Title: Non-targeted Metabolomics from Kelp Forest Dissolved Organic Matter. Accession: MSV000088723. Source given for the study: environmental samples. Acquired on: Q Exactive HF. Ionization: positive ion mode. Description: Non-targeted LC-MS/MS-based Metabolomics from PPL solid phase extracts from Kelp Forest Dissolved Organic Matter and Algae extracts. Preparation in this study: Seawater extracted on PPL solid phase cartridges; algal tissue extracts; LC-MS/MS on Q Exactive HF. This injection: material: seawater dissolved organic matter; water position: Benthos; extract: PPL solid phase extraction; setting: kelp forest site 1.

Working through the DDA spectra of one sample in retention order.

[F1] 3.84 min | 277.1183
[132.081, 0.09] C9H10N+
[145.102, 0.08] C11H13+
[157.101, 0.08] C12H13+
[159.092, 0.14] C10H11N2+
[160.076, 1.00] C10H10NO+
[161.096, 0.10] C11H13O+
[177.103, 0.11] C10H13N2O+
[187.112, 0.12] C13H15O+
[189.091, 0.10] C12H13O2+
[203.082, 0.97] C11H11N2O2+
[203.106, 0.07] C13H15O2+
[217.087, 0.11]
[227.083, 0.09]
[231.100, 0.10]
[243.102, 0.10]
[245.094, 0.10]
[259.106, 0.08]
[277.117, 0.30] C14H17N2O4+ precursor
-> Composition C14H17N2O4+; not identified further. Likely class: Indoles and derivatives.

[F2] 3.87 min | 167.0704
[67.055, 0.06] C5H7+
[79.055, 0.19] C6H7+
[84.960, 0.08]
[93.070, 0.18] C7H9+
[107.050, 0.18] C7H7O+
[107.086, 0.37]
[109.065, 0.10] C7H9O+
[111.044, 0.07] C6H7O2+
[111.081, 0.17] C7H11O+
[121.065, 0.12] C8H9O+
[121.101, 0.16]
[123.080, 0.08] C8H11O+
[125.060, 0.38] C7H9O2+
[135.044, 0.13] C8H7O2+
[139.075, 0.29] C8H11O2+
[149.060, 0.06] C9H9O2+
[149.096, 0.10]
[167.070, 1.00] C9H11O3+ precursor
-> Composition C9H11O3+; not identified further.

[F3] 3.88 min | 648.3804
[69.034, 0.16] C4H5O+
[73.029, 0.06] C3H5O2+
[74.097, 0.08]
[83.050, 0.07] C5H7O+
[87.045, 0.42] C4H7O2+
[89.060, 1.00] C4H9O2+
[95.049, 0.05] C6H7O+
[99.044, 0.28] C5H7O2+
[111.044, 0.15] C6H7O2+
[113.060, 0.04]
[125.060, 0.09] C7H9O2+
[133.086, 0.48] C6H13O3+
[155.070, 0.11] C8H11O3+
[177.112, 0.09] C8H17O4+
[303.315, 0.07]
[303.349, 0.04]
[409.069, 0.04]
[416.749, 0.04]
-> Ion C28H58NO15+, likely [M+NH4]+ of C28H54O15; structure open.
Ranked candidates for C28H54O15 [M+NH4]+: OCCOCCOCCOCCOCCOCCOC1COC2C(OCCOCCOCCOCCOCCO)COC12 (in silico): 0.14 | none of these: 0.86

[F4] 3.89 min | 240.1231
[57.034, 0.35] C3H5O+
[84.081, 0.14] C5H10N+
[109.065, 0.12] C7H9O+
[120.081, 0.19] C8H10N+
[124.076, 0.31] C7H10NO+
[138.091, 0.41] C8H12NO+
[139.075, 0.21] C8H11O2+
[148.075, 0.24] C9H10NO+
[152.107, 0.12] C9H14NO+
[166.086, 0.14]
[180.066, 0.22] C9H10NO3+
[180.102, 1.00] C10H14NO2+
[208.097, 0.50] C11H14NO3+
[212.128, 0.37] C11H18NO3+
[217.895, 0.24]
[222.075, 0.12]
[222.113, 0.12] C12H16NO3+
[240.123, 0.46] C12H18NO4+ precursor
-> Composition C12H18NO4+; not identified further.

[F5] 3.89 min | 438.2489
[57.071, 0.03] C4H9+
[70.066, 0.02] C4H8N+
[74.097, 0.34] C4H12N+
[86.097, 0.02] C5H12N+
[136.022, 0.02]
[147.044, 0.05] C9H7O2+
[204.100, 0.04]
[272.092, 0.03]
[272.203, 0.02]
[318.207, 0.03] C19H28NO3+
[328.120, 0.03]
[342.138, 0.03]
[360.216, 0.05]
[378.173, 0.02]
[378.228, 0.37] C21H32NO5+
[406.161, 0.02]
[420.238, 0.34] C23H34NO6+
[438.251, 1.00] C23H36NO7+ precursor
-> Composition C23H36NO7+; not identified further.

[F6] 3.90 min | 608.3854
[73.065, 0.02]
[74.097, 0.01]
[87.045, 0.11] C4H7O2+
[89.060, 1.00] C4H9O2+ (piece *CCOCCO)
[107.070, 0.02]
[130.087, 0.01]
[131.071, 0.02]
[133.086, 0.43] C6H13O3+ (piece *CCOCCOCCO)
[175.097, 0.01]
[177.112, 0.08] C8H17O4+ (piece *CCOCCOCCOCCO)
[216.848, 0.02]
-> Best structure, with high confidence: HO-PEG13-OH, OCCOCCOCCOCCOCCOCCOCCOCCOCCOCCOCCOCCOCCO (C26H54O14, [M+NH4]+). Likely class: Organooxygen compounds.
Ranked candidates for C26H54O14 [M+NH4]+: HO-PEG13-OH, OCCOCCOCCOCCOCCOCCOCCOCCOCCOCCOCCOCCOCCO: 0.97 | none of these: 0.03

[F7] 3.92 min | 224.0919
[55.019, 0.06] C3H3O+
[93.070, 0.09] C7H9+
[108.081, 0.12] C7H10N+
[121.065, 0.05] C8H9O+
[122.060, 0.35] C7H8NO+
[136.076, 0.49] C8H10NO+
[150.019, 0.04] C7H4NO3+
[150.055, 0.12] C8H8NO2+
[151.076, 0.07] C9H11O2+
[154.086, 0.04]
[164.071, 0.54] C9H10NO2+
[168.066, 0.06] C8H10NO3+
[168.102, 0.26] C9H14NO2+
[179.070, 0.05] C10H11O3+
[182.081, 0.07] C9H12NO3+
[192.066, 1.00] C10H10NO3+
[196.097, 0.95] C10H14NO3+
[224.092, 0.84] C11H14NO4+ precursor
-> Composition C11H14NO4+; not identified further.

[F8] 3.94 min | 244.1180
[81.070, 0.03]
[88.040, 0.01]
[98.061, 0.02]
[109.065, 0.02]
[124.076, 0.22] C7H10NO+
[141.091, 0.03]
[152.071, 0.08] C8H10NO2+
[156.102, 0.14] C8H14NO2+
[184.097, 0.80] C9H14NO3+
[212.092, 1.00] C10H14NO4+
-> Composition C11H18NO5+; not identified further. Likely class: Carboxylic acids and derivatives.
